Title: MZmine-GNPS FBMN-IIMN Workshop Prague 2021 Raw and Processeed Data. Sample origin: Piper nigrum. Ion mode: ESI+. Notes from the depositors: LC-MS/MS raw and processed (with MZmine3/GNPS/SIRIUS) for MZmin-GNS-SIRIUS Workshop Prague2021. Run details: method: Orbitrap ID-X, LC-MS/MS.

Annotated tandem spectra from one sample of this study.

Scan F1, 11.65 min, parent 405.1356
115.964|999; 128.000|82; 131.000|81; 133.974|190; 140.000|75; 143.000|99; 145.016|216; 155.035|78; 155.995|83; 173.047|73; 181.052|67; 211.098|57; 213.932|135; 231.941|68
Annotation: Not annotated.

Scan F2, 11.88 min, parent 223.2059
55.054|286 "C4H7+ loss of C11H20O"; 57.070|119 "C4H9+ loss of C11H18O"; 67.054|550 "C5H7+ loss of C10H20O"; 69.070|251 "C5H9+ loss of C10H18O"; 79.054|190 "C6H7+ loss of C9H20O"; 81.070|843 "C6H9+ loss of C9H18O"; 91.054|71 "C7H7+ loss of C8H20O"; 93.070|308 "C7H9+ loss of C8H18O"; 95.086|999 "C7H11+ loss of C8H16O"; 107.086|251 "C8H11+ loss of C7H16O"; 109.102|639 "C8H13+ loss of C7H14O"; 123.117|122 "C9H15+ loss of C6H12O"; 135.117|92 "C10H15+ loss of C5H12O"; 137.133|87 "C10H17+ loss of C5H10O"
Annotation: The ion is C15H27O+. Confidence 1.00.

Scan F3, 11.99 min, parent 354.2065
70.065|66 "C4H8N+"; 72.080|250 "C4H10N+"; 84.080|92 "C5H10N+"; 91.054|76 "C7H7+"; 98.060|375 "C5H8NO+"; 103.054|26; 126.091|54 "C7H12NO+"; 131.049|118 "C9H7O+"; 133.101|52 "C10H13+"; 135.044|999 "C8H7O2+"; 161.059|54 "C10H9O2+ loss of C12H19NO"; 173.060|34; 185.096|36; 255.138|23
Annotation: The ion is C22H28NO3+. Likely class: Benzodioxoles. Confidence 1.00.

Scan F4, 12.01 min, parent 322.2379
60.044|269 "C2H6NO+"; 72.080|999 "C4H10N+"; 81.069|480 "C6H9+"; 84.080|326 "C5H10N+"; 93.069|773 "C7H9+"; 95.085|235 "C7H11+"; 105.069|228 "C8H9+"; 107.085|568 "C8H11+"; 109.101|227 "C8H13+"; 119.085|262 "C9H11+"; 133.101|192 "C10H13+ loss of C9H19NO3"; 135.116|591 "C10H15+ loss of C9H17NO3"; 147.116|196 "C11H15+ loss of C8H17NO3"; 153.127|200 "C10H17O+ loss of C9H15NO2"
Annotation: The ion is C19H32NO3+. Confidence 1.00.

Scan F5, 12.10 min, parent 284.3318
57.070|216 "C4H9+"; 58.065|59 "C3H8N+"; 60.080|828 "C3H10N+"; 71.085|71 "C5H11+"; 85.101|27; 113.964|25; 116.971|30; 284.331|999 "C19H42N+ precursor"
Annotation: C19H42N+; most likely C19H42N as [M]+. No structure assigned. Likely class: Organonitrogen compounds. Confidence 1.00.
Chance of each structure for C19H42N [M]+: cetrimonium, CCCCCCCCCCCCCCCC[N+](C)(C)C: 0.18; something else: 0.82

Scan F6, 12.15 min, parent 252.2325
55.054|389 "C4H7+ loss of C12H23NO"; 57.070|79 "C4H9+ loss of C12H21NO"; 69.069|81 "C5H9+ loss of C11H21NO"; 70.065|93 "C4H8N+ loss of C12H22O"; 72.080|999 "C4H10N+ loss of C12H20O"; 83.085|47 "C6H11+ loss of C10H19NO"; 98.060|872 "C5H8NO+ loss of C11H22"; 114.948|52; 126.091|57 "C7H12NO+ loss of C9H18"; 137.964|75; 140.107|159 "C8H14NO+ loss of C8H16"; 141.960|52; 154.122|42 "C9H16NO+ loss of C7H14"; 155.974|156
Annotation: The ion is C16H30NO+. Confidence 1.00.

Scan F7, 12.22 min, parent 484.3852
71.085|118 "C5H11+"; 79.877|53; 85.101|128 "C6H13+"; 87.044|101 "C4H7O2+"; 89.059|999 "C4H9O2+"; 133.086|359 "C6H13O3+"; 177.113|61
Annotation: C24H54NO8+; most likely C24H50O8 as [M+NH4]+. No structure assigned. Likely class: Organooxygen compounds. Confidence 0.95.
Chance of each structure for C24H50O8 [M+NH4]+: CCCCCCCCCCOCCOCCOCCOCCOCCOCCOCCO: 0.49; CC(C)CCCCCCCOCCOCCOCCOCCOCCOCCOCCO: 0.04; something else: 0.47

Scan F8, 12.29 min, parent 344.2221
69.070|74 "C5H9+"; 84.080|106 "C5H10N+ tetrahydropyridinium (piperidine type)"; 86.096|458 "C5H12N+ (*N1CCCCC1)"; 98.096|57 "C6H12N+"; 112.075|206 "C6H10NO+ (*C(=O)N1CCCCC1)"; 135.044|999 "C8H7O2+"; 154.122|24 "C9H16NO+ (*CCCC(=O)N1CCCCC1)"; 222.185|35 "C14H24NO+ (*C=CCCCCCCC(=O)N1CCCCC1)"
Annotation: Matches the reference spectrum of Piperolein B. Formula C21H29NO3, ion [M+H]+, structure O=C(CCCCCCC=Cc1ccc2c(c1)OCO2)N1CCCCC1.

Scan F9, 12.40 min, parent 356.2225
70.065|44 "C4H8N+"; 72.080|322 "C4H10N+"; 79.054|44 "C6H7+"; 81.070|64 "C6H9+"; 84.080|183 "C5H10N+"; 95.085|59 "C7H11+"; 98.060|141 "C5H8NO+"; 124.075|51 "C7H10NO+"; 131.049|111 "C9H7O+"; 135.044|999 "C8H7O2+"; 136.047|112; 161.059|76 "C10H9O2+ loss of C12H21NO"; 173.060|46 "C11H9O2+ loss of C11H21NO"; 215.875|51
Annotation: The ion is C22H30NO3+. Confidence 1.00.

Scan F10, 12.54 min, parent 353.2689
67.054|160 "C5H7+"; 69.070|210 "C5H9+"; 71.085|251 "C5H11+"; 81.070|351 "C6H9+"; 93.070|161 "C7H9+"; 95.085|287 "C7H11+"; 105.070|154 "C8H9+"; 107.085|155 "C8H11+"; 109.065|294 "C7H9O+"; 119.085|188 "C9H11+"; 133.101|176 "C10H13+"; 165.127|999 "C11H17O+ loss of C10H20O3"; 209.190|151 "C14H25O+ loss of C7H12O3"; 289.254|152
Annotation: C21H37O4+; most likely C21H36O4 as [M+H]+. No structure assigned. Confidence 0.95.

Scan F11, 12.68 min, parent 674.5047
87.044|126 "C4H7O2+"; 89.059|999 "C4H9O2+"; 133.086|456 "C6H13O3+"; 162.155|38; 293.779|42; 354.712|38; 390.472|49; 522.293|39; 538.688|37
Annotation: C33H72NO12+; most likely C33H68O12 as [M+NH4]+. No structure assigned. Likely class: Organooxygen compounds. Confidence 0.91.
Chance of each structure for C33H68O12 [M+NH4]+: CCCCCCCCCCCOCCOCCOCCOCCOCCOCCOCCOCCOCCOCCOCCO: 0.26; CCCCCCCCCC(C)OCCOCCOCCOCCOCCOCCOCCOCCOCCOCCOCCO (in silico): 0.04; something else: 0.70

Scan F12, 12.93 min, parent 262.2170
55.054|455 "C4H7+"; 57.070|75 "C4H9+"; 58.065|80 "C3H8N+"; 67.054|52 "C5H7+ loss of C12H21NO"; 69.070|464 "C5H9+ loss of C12H19NO"; 70.045|44; 79.054|110 "C6H7+ loss of C11H21NO"; 84.080|143 "C5H10N+ loss of C12H18O"; 86.096|246 "C5H12N+ loss of C12H16O"; 93.070|110 "C7H9+ loss of C10H19NO"; 107.049|999 "C7H7O+ loss of C10H21N"; 112.075|509 "C6H10NO+ loss of C11H18"; 151.099|137 "C9H13NO+•"; 168.145|50
Annotation: The ion is C17H28NO+. Likely class: Piperidines. Confidence 0.98.

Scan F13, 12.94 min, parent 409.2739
81.069|261 "C6H9+"; 93.069|372 "C7H9+"; 95.049|475 "C6H7O+"; 95.085|304 "C7H11+"; 105.069|999 "C8H9+"; 107.085|275 "C8H11+"; 119.085|816 "C9H11+"; 131.085|260 "C10H11+"; 133.101|229 "C10H13+"; 145.101|516 "C11H13+"; 147.116|620 "C11H15+"; 151.075|244 "C9H11O2+"; 157.101|294 "C12H13+"; 165.091|430 "C10H13O2+"
Annotation: C27H37O3+; most likely C27H36O3 as [M+H]+. No structure assigned. Confidence 0.81.
Chance of each structure for C27H36O3 [M+H]+: Apo-10'-violaxanthal, CC(C=CC=O)=CC=CC=C(C)C=CC=C(C)C=CC12OC1(C)CC(O)CC2(C)C: 0.23; CC(C=CC=O)=CC=CC=C(C)C=CC=C(C)C1C=C2C(C)(C)CC(O)CC2(C)O1 (in silico): 0.05; CC(=O)CCCC(C)(C)C(=O)C=CC(C)=CC=CC(C)=CC=CC=C(C)C=CC=O: 0.03; something else: 0.69

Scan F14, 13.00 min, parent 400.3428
70.065|147 "C4H8N+"; 71.085|42 "C5H11+"; 73.028|889 "C3H5O2+"; 83.085|48 "C6H11+"; 88.075|169 "C4H10NO+"; 116.070|999 "C5H10NO2+"; 117.960|50; 134.081|395 "C5H12NO3+"; 268.100|45; 311.295|452 "C20H39O2+ loss of C3H7NO2"; 337.237|49; 338.764|50; 363.929|43
Annotation: The ion is C23H46NO4+. Likely class: Fatty Acyls. Confidence 1.00.

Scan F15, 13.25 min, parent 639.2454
465.192|214 "C28H25N4O3+ loss of C7H10O5"; 479.207|255; 480.215|270 "C31H30NO4+ loss of C4H5N3O4"; 506.197|184 "C32H28NO5+ loss of C3H7N3O3"; 507.239|242; 508.246|206 "C33H34NO4+ loss of C2HN3O4"; 517.223|779; 535.233|582; 537.213|163 "C31H29N4O5+ loss of C4H6O3"; 551.228|189 "C32H31N4O5+ loss of C3H4O3"; 552.236|999 "C34H34NO6+ loss of CHN3O2"; 561.213|314 "C33H29N4O5+ loss of C2H6O3"; 579.224|485; 621.234|151 "C35H33N4O7+ loss of H2O"
Annotation: C35H35N4O8+; most likely C35H34N4O8 as [M+H]+. No structure assigned. Confidence 0.94.

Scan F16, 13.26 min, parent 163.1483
55.054|399 "C4H7+ loss of C8H12"; 67.054|271 "C5H7+ loss of C7H12"; 69.070|567 "C5H9+ loss of C7H10"; 79.054|799 "C6H7+ loss of C6H12"; 80.930|219; 81.070|638 "C6H9+ loss of C6H10"; 91.054|409 "C7H7+ loss of C5H12"; 93.070|834 "C7H9+ loss of C5H10"; 95.049|104; 95.085|502 "C7H11+ loss of C5H8"; 98.940|117; 105.070|161 "C8H9+ loss of C4H10"; 107.085|999 "C8H11+ loss of C4H8"; 121.101|258 "C9H13+ loss of C3H6"
Annotation: The ion is C12H19+. Confidence 0.99.

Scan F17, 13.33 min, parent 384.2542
67.054|50 "C5H7+"; 79.054|31 "C6H7+"; 81.070|38 "C6H9+"; 86.096|166 "C5H12N+"; 103.054|30 "C8H7+"; 123.044|56 "C7H7O2+"; 131.049|131 "C9H7O+"; 135.044|999 "C8H7O2+"; 145.065|31 "C10H9O+"; 149.060|42 "C9H9O2+"; 161.060|114 "C10H9O2+"; 173.060|33 "C11H9O2+"; 175.076|44 "C11H11O2+"; 187.076|55 "C12H11O2+ loss of C12H23NO"
Annotation: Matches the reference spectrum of guineensine. Formula C24H33NO3, ion [M+H]+, structure C(CCC=Cc1ccc2c(c1)OCO2)CCCC=CC=CC(=O)NCC(C)C. Chain, branch and double-bond positions are not determined. Class: Organoheterocyclic compounds > Benzodioxoles.

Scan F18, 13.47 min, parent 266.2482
55.054|329 "C4H7+"; 57.070|27; 69.070|71 "C5H9+ loss of C12H23NO"; 70.065|75 "C4H8N+ loss of C13H24O"; 72.081|999 "C4H10N+ loss of C13H22O"; 83.085|23; 97.101|28; 98.060|970 "C5H8NO+ loss of C12H24"; 126.091|50 "C7H12NO+ loss of C10H20"; 140.107|194 "C8H14NO+ loss of C9H18"; 154.122|94 "C9H16NO+ loss of C8H16"; 168.138|54 "C10H18NO+ loss of C7H14"; 182.154|31; 266.248|95 "C17H32NO+ precursor"
Annotation: The ion is C17H32NO+. Likely class: Pyrrolidines. Confidence 1.00.

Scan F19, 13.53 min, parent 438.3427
87.044|224 "C4H7O2+"; 89.060|999 "C4H9O2+"; 103.039|426 "C4H7O3+"; 103.076|68 "C5H11O2+"; 121.087|102 "C5H13O3+"; 131.071|163 "C6H11O3+"; 133.086|453 "C6H13O3+"; 147.066|33; 151.076|27; 151.097|42 "C6H15O4+"; 174.993|27; 195.123|32; 207.123|66; 354.309|29
Annotation: C22H48NO7+; most likely C22H44O7 as [M+NH4]+. No structure assigned. Likely class: Carboxylic acids and derivatives. Confidence 0.95.
Chance of each structure for C22H44O7 [M+NH4]+: CCCCCCCCCCCCOC(=O)COCCOCCOCCOCCO (in silico): 0.12; 3,6,9,12,15-Pentaoxaheptacosanoicacid, CCCCCCCCCCCCOCCOCCOCCOCCOCC(=O)O: 0.05; something else: 0.83

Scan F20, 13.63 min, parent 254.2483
55.054|28; 57.070|124 "C4H9+ loss of C12H23NO"; 70.065|27; 71.085|31; 72.080|999 "C4H10N+ loss of C12H22O"; 98.060|38; 128.107|60 "C7H14NO+ loss of C9H18"; 142.122|70 "C8H16NO+ loss of C8H16"; 156.138|29; 254.248|738 "C16H32NO+ precursor"
Annotation: The ion is C16H32NO+. Likely class: Pyrrolidines. Confidence 1.00.

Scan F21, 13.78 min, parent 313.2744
67.054|449 "C5H7+"; 69.070|382 "C5H9+"; 71.085|999 "C5H11+"; 81.070|515 "C6H9+"; 83.085|289 "C6H11+"; 85.065|40 "C5H9O+"; 85.101|346 "C6H13+"; 89.059|151; 93.070|52 "C7H9+"; 95.085|832 "C7H11+"; 97.101|172 "C7H13+"; 103.075|87 "C5H11O2+"; 109.101|298 "C8H13+"; 123.116|52 "C9H15+ loss of C10H22O3"
Annotation: The ion is C19H37O3+. Likely class: Glycerolipids. Confidence 1.00.

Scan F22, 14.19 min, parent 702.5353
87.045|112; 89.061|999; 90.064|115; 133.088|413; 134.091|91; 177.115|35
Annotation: Unknown.

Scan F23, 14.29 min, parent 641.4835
87.044|107 "C4H7O2+"; 89.059|999 "C4H9O2+"; 133.086|351 "C6H13O3+"; 177.112|27
Annotation: The ion is C33H69O11+. Likely class: Organooxygen compounds. Confidence 0.96.

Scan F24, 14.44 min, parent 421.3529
89.059|999; 90.062|188; 133.085|349; 134.090|132; 151.097|66 "C6H15O4+"; 195.122|110 "C8H19O5+"; 208.139|55
Annotation: C23H49O6+; most likely C23H48O6 as [M+H]+. No structure assigned. Likely class: Organooxygen compounds. Confidence 0.94.
Chance of each structure for C23H48O6 [M+H]+: 2-[2-[2-[2-(2-tridecoxyethoxy)ethoxy]ethoxy]ethoxy]ethanol, CCCCCCCCCCCCCOCCOCCOCCOCCOCCO: 0.16; CCCCCCCCCCCC(C)OCCOCCOCCOCCOCCO (in silico): 0.08; something else: 0.76

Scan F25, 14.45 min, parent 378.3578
89.059|999; 90.063|181; 107.070|26; 133.086|162; 134.089|66; 151.096|130 "C6H15O4+"; 195.122|23
Annotation: C21H48NO4+; most likely C21H44O4 as [M+NH4]+. No structure assigned. Likely class: Organooxygen compounds. Confidence 0.98.
Chance of each structure for C21H44O4 [M+NH4]+: 2-[2-(2-pentadecoxyethoxy)ethoxy]ethanol, CCCCCCCCCCCCCCCOCCOCCOCCO: 0.48; something else: 0.52

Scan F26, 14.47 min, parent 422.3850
87.044|27; 89.059|999; 90.063|52; 107.070|52 "C4H11O3+"; 133.086|376; 151.096|62 "C6H15O4+"; 177.112|42; 195.122|192 "C8H19O5+"
Annotation: C23H52NO5+; most likely C23H48O5 as [M+NH4]+. No structure assigned. Confidence 0.90.
Chance of each structure for C23H48O5 [M+NH4]+: 2-[2-[2-(2-pentadecoxyethoxy)ethoxy]ethoxy]ethanol, CCCCCCCCCCCCCCCOCCOCCOCCOCCO: 0.48; something else: 0.52

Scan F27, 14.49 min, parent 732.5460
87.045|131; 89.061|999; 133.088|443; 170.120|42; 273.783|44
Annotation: No annotation.

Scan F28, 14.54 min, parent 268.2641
55.054|22; 57.070|119 "C4H9+"; 69.070|36; 71.086|28; 84.080|23; 86.096|999 "C5H12N+ loss of C12H22O"; 98.984|21; 112.076|21; 142.122|30; 156.138|38; 268.264|656 "C17H34NO+ precursor"
Annotation: The ion is C17H34NO+. Confidence 0.91.

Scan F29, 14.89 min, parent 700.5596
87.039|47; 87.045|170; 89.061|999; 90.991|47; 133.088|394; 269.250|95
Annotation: Unknown.

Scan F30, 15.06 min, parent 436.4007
87.044|48 "C4H7O2+"; 89.059|999; 90.063|30; 107.069|48 "C4H11O3+"; 133.086|356; 151.096|76 "C6H15O4+"; 159.172|29; 177.112|59; 181.085|34; 195.122|215 "C8H19O5+"
Annotation: C24H54NO5+; most likely C24H50O5 as [M+NH4]+. No structure assigned. Likely class: Organooxygen compounds. Confidence 0.93.
Chance of each structure for C24H50O5 [M+NH4]+: 2-[2-[2-(2-hexadecoxyethoxy)ethoxy]ethoxy]ethanol, CCCCCCCCCCCCCCCCOCCOCCOCCOCCO: 0.51; something else: 0.49

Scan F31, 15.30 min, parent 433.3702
69.070|804 "C5H9+"; 71.085|259 "C5H11+"; 81.070|96 "C6H9+"; 83.085|506 "C6H11+"; 85.101|135 "C6H13+"; 97.101|433 "C7H13+"; 111.116|230 "C8H15+"; 139.075|133 "C8H11O2+"; 151.075|806 "C9H11O2+"; 165.091|93 "C10H13O2+"; 167.070|999 "C9H11O3+"; 177.091|211 "C11H13O2+"; 191.106|212 "C12H15O2+"; 205.122|103 "C13H17O2+"
Annotation: The ion is C28H49O3+. Confidence 1.00.
Chance of each structure for C28H48O3 [M+H]+: Cc1c(C)c2c(c(O)c1O)CCC(C)(CCCC(C)CCCC(C)CCCC(C)C)O2: 0.24; CC1=C(C)C2(O)OC(C)(CCCC(C)CCCC(C)CCCC(C)C)CCC2=CC1=O: 0.12; Cc1cc(O)c(CO)c2c1OC(C)(CCCC(C)CCCC(C)CCCC(C)C)CC2: 0.09; beta-Tocopheryl quinone, CC1=CC(=O)C(C)=C(CCC(C)(O)CCCC(C)CCCC(C)CCCC(C)C)C1=O: 0.04; COc1cc2c(c(C)c1O)OC(C)(CCCC(C)CCCC(C)CCCC(C)C)CC2: 0.03; something else: 0.48

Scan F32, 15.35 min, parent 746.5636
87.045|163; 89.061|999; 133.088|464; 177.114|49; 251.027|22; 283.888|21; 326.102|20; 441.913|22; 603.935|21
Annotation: Unassigned.

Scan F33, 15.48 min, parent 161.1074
52.033|29; 78.930|135; 83.097|26; 96.941|62; 119.957|58; 134.096|33; 146.083|999 "C9H10N2+•"; 161.107|648 "C10H13N2+ precursor"
Annotation: The ion is C10H13N2+. Confidence 0.98.
